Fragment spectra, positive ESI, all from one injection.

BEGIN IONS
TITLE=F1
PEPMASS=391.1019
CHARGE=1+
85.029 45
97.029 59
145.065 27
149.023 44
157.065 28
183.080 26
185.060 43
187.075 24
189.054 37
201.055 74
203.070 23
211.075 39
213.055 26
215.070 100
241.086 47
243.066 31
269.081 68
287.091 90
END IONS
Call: Main product ions: 287.091 C16H15O5+, 269.081 C16H13O4+, 241.086 C15H13O3+, 215.070 C13H11O3+, 201.055 C12H9O3+, 97.029 C5H5O2+. Best ion formula, uncertain: C19H19O9+. (p = 0.90). Collision energy 27.5.

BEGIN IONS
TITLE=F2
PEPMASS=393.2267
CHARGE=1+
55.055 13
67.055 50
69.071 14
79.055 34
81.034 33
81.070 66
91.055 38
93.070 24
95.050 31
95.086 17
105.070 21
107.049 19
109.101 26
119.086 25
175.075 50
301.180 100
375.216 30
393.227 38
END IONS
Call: Fragments: 301.180 C19H25O3+, 175.075 C11H11O2+, 91.055 C7H7+, 81.070 C6H9+, 79.055 C6H7+, 67.055 C5H7+. Composition C22H33O6+; not identified further. (p = 0.99). Collision energy 27.5.

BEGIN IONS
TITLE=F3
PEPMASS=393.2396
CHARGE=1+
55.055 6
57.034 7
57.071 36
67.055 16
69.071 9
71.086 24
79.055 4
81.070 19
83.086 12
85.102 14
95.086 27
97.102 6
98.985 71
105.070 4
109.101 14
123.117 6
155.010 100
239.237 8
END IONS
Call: Fragments: 155.010 C3H8O5P+, 98.985 H4O4P+, 95.086 C7H11+, 57.071 C4H9+. Composition C19H38O6P+; not identified further. Class: Glycerophospholipids. (p = 1.00). Collision energy 27.5.
Ranked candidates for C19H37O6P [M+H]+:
CPA(16:0/0:0), CCCCCCCCCCCCCCCC(=O)OCC1COP(=O)(O)O1 (0.30)
something else (0.70)

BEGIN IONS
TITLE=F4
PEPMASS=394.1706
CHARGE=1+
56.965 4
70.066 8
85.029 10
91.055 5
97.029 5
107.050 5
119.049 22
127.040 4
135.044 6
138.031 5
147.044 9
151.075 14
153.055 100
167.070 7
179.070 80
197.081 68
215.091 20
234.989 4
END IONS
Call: Fragment formulas: 197.081 C10H13O4+, 179.070 C10H11O3+, 153.055 C8H9O3+, 119.049 C8H7O+. Likely formula C16H24O10 ([M+NH4]+, ion C16H28NO10+). (p = 0.99). Collision energy 27.5.

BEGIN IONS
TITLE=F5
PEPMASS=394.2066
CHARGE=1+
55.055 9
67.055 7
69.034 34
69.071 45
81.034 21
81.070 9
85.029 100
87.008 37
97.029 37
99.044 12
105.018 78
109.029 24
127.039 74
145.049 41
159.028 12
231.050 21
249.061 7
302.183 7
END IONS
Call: Peaks explained: 127.039 C6H7O3+, 105.018 C3H5O4+, 85.029 C4H5O2+, 69.071 C5H9+. Likely formula C17H28O9 ([M+NH4]+, ion C17H32NO9+). (p = 0.99). Collision energy 27.5.
Ranked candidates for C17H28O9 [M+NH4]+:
C=CCCCCCCOC1OC(COC(=O)CC(=O)O)C(O)C(O)C1O (in silico) (0.14)
something else (0.86)

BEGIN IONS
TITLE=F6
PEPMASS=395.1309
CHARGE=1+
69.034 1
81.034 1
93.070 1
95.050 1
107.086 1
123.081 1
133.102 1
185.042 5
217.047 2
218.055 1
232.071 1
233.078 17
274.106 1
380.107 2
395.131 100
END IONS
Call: Likely formula C17H24O9 ([M+Na]+, ion C17H24NaO9+). Class: Organooxygen compounds. (p = 0.99). Collision energy 27.5.
Ranked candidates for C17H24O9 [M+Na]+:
Syringin, COc1cc(C=CCO)cc(OC)c1OC1OC(CO)C(O)C(O)C1O (0.30)
something else (0.70)

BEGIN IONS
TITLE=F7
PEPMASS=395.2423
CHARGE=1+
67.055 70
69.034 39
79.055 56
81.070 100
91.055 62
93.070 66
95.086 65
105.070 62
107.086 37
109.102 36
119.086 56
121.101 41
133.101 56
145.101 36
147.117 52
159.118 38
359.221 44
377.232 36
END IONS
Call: Assigned ions: 81.070 C6H9+, 67.055 C5H7+. Composition C22H35O6+; not identified further. (p = 0.99). Collision energy 27.5.

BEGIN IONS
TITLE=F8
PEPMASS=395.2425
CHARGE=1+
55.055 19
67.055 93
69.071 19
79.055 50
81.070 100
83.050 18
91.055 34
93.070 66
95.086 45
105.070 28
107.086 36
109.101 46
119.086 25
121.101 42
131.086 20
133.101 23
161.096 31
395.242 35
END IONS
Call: Composition C22H35O6+; not identified further. (p = 0.99). Collision energy 27.5.

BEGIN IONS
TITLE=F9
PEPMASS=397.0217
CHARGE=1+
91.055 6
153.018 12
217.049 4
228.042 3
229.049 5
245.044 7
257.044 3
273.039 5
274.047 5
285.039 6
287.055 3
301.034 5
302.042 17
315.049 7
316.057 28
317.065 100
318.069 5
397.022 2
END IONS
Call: Assigned ions: 317.065 C16H13O7+, 315.049 C16H11O7+, 285.039 C15H9O6+, 273.039 C14H9O6+, 153.018 C7H5O4+, 91.055 C7H7+. Likely formula C16H12O10S ([M+H]+, ion C16H13O10S+). Class: Flavonoids. (p = 0.96). Collision energy 27.5.

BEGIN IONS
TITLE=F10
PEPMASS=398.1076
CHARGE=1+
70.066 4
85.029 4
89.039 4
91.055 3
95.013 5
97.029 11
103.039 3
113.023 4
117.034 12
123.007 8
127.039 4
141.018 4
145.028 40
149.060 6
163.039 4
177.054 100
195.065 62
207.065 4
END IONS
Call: Fragment formulas: 195.065 C10H11O4+, 177.054 C10H9O3+. The ion is best explained as C17H20NO10+. Collision energy 27.5.

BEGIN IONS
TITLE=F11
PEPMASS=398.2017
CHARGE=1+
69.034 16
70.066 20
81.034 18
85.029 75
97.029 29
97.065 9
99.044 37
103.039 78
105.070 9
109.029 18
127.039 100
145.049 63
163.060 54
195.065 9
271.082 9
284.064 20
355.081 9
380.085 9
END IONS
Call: Peaks explained: 127.039 C6H7O3+, 103.039 C4H7O3+, 85.029 C4H5O2+. Composition C16H32NO10+; not identified further. (p = 1.00). Collision energy 27.5.

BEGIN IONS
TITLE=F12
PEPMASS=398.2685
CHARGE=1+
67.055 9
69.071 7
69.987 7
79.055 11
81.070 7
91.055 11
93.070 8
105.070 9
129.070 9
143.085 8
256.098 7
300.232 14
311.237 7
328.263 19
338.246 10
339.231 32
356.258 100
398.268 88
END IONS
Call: Main product ions: 356.258 C23H34NO2+, 300.232 C20H30NO+, 91.055 C7H7+, 79.055 C6H7+. Composition C25H36NO3+; not identified further. (p = 1.00). Collision energy 27.5.
Ranked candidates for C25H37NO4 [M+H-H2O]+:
Bimatoprost, CCNC(=O)CCCC=CCC1C(O)CC(O)C1C=CC(O)CCc1ccccc1 (0.14)
something else (0.86)

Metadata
Species named by the depositors: Oenanthe javanica
Acquired on: Q Exactive
Study: Reference metabolome of Oenanthe javanica, several tissues, redundant spectra removed
